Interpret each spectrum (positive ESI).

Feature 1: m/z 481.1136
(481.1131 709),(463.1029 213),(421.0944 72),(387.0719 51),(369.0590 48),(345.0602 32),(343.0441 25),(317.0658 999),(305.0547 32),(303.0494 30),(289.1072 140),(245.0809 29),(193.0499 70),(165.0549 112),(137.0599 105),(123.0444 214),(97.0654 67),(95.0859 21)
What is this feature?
C25H21O10+; most likely C25H20O10 as [M+H]+. No structure assigned. It comes off at 4.3 min.
Fragment ions: 481.1131 C25H21O10+ precursor | 463.1029 C25H19O9+ (H2O lost) | 421.0944 C23H17O8+ (C2H4O2 lost) | 387.0719 C19H15O9+ (C6H6O lost) | 317.0658 C16H13O7+ (C9H8O3 lost) | 193.0499 C10H9O4+ | 165.0549 C9H9O3+ | 137.0599 C8H9O2+ | 123.0444 C7H7O2+ | 97.0654 C6H9O+

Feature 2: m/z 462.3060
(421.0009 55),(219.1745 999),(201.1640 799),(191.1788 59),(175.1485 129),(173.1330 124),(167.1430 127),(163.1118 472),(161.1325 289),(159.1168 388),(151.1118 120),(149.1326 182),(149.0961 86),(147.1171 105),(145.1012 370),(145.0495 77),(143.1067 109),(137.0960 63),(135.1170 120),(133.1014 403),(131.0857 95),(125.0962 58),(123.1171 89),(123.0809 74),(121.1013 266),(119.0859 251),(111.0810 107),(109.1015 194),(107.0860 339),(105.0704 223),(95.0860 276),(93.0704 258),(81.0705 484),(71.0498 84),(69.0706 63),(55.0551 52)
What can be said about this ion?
C23H44NO8+; most likely C23H40O8 as [M+NH4]+. No structure assigned. It comes off at 4.6 min.
Fragment ions: 219.1745 C15H23O+ | 201.1640 C15H21+ | 175.1485 C13H19+ | 173.1330 C13H17+ | 167.1430 C11H19O+ | 163.1118 C11H15O+ | 161.1325 C12H17+ | 159.1168 C12H15+ | 151.1118 C10H15O+ | 149.1326 C11H17+ | 149.0961 C10H13O+ | 147.1171 C11H15+ | 145.1012 C11H13+ | 145.0495 C6H9O4+ | 143.1067 C8H15O2+ | 137.0960 C9H13O+ | 135.1170 C10H15+ | 133.1014 C10H13+ | 131.0857 C10H11+ | 125.0962 C8H13O+ | 123.1171 C9H15+ | 123.0809 C8H11O+ | 121.1013 C9H13+ | 119.0859 C9H11+ | 111.0810 C7H11O+ | 109.1015 C8H13+ | 107.0860 C8H11+ | 105.0704 C8H9+ | 95.0860 C7H11+ | 93.0704 C7H9+ | 81.0705 C6H9+ | 71.0498 C4H7O+ | 69.0706 C5H9+ | 55.0551 C4H7+

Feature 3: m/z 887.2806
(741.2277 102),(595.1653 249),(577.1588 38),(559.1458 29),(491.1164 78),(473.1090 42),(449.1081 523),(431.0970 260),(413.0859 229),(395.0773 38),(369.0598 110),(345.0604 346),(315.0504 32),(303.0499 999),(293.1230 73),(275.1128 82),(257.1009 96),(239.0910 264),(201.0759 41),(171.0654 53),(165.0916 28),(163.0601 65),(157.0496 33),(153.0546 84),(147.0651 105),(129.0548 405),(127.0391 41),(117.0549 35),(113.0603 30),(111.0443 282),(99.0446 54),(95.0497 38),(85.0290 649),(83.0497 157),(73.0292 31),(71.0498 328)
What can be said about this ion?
C39H51O23+; most likely C39H50O23 as [M+H]+. No structure assigned. Class: Flavonoids. It comes off at 4.7 min.
Fragment ions: 741.2277 C33H41O19+ (C6H10O4 lost) | 595.1653 C27H31O15+ | 473.1090 C23H21O11+ | 449.1081 C21H21O11+ | 431.0970 C21H19O10+ | 345.0604 C17H13O8+ | 303.0499 C15H11O7+ | 293.1230 C12H21O8+ | 275.1128 C12H19O7+ | 201.0759 C9H13O5+ | 171.0654 C8H11O4+ | 163.0601 C6H11O5+ | 153.0546 C8H9O3+ | 147.0651 C6H11O4+ | 129.0548 C6H9O3+ | 127.0391 C6H7O3+ | 111.0443 C6H7O2+ | 99.0446 C5H7O2+ | 85.0290 C4H5O2+ | 83.0497 C5H7O+ | 71.0498 C4H7O+

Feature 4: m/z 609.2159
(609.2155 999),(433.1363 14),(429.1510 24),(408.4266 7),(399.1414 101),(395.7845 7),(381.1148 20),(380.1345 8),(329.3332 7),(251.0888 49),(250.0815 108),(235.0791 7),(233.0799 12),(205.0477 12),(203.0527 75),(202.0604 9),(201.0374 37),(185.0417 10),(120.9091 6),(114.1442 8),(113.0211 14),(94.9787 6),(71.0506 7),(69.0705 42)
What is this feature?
C27H38NaO14+; most likely C27H38O14 as [M+Na]+. No structure assigned. It comes off at 3.7 min.
Structure candidates for C27H38O14 [M+Na]+, most likely first: 0.15 COc1cc(C(OC2OC(CO)C(O)C(O)C2O)C(CO)Oc2c(OC)cc(CC(O)CO)cc2OC)ccc1O (in silico) | 0.85 none of these
Fragment ions: 609.2155 C27H38NaO14+ precursor | 433.1363 C18H25O12+ (C9H13NaO2 lost) | 399.1414 C20H24NaO7+ | 251.0888 C11H16NaO5+ | 250.0815 C11H15NaO5+• | 235.0791 C7H16NaO7+ | 233.0799 C11H14NaO4+ | 205.0477 C9H10NaO4+ | 203.0527 C6H12NaO6+ | 201.0374 C6H10NaO6+ | 185.0417 C6H10NaO5+ | 113.0211 C3H6NaO3+ | 69.0705 C5H9+

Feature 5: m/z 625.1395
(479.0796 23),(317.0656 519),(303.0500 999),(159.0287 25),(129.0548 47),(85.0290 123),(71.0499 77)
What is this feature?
Composition C27H29O17+; not identified further. Class: Flavonoids. It comes off at 4.2 min.
Fragment ions: 317.0656 C16H13O7+ | 303.0500 C15H11O7+ | 129.0548 C6H9O3+ | 85.0290 C4H5O2+ | 71.0499 C4H7O+

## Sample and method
Organism or sample type: Liatris spicata
Acquired on: Orbitrap Fusion
Setting: botanical garden, adult live plants
Material: leaf
Study: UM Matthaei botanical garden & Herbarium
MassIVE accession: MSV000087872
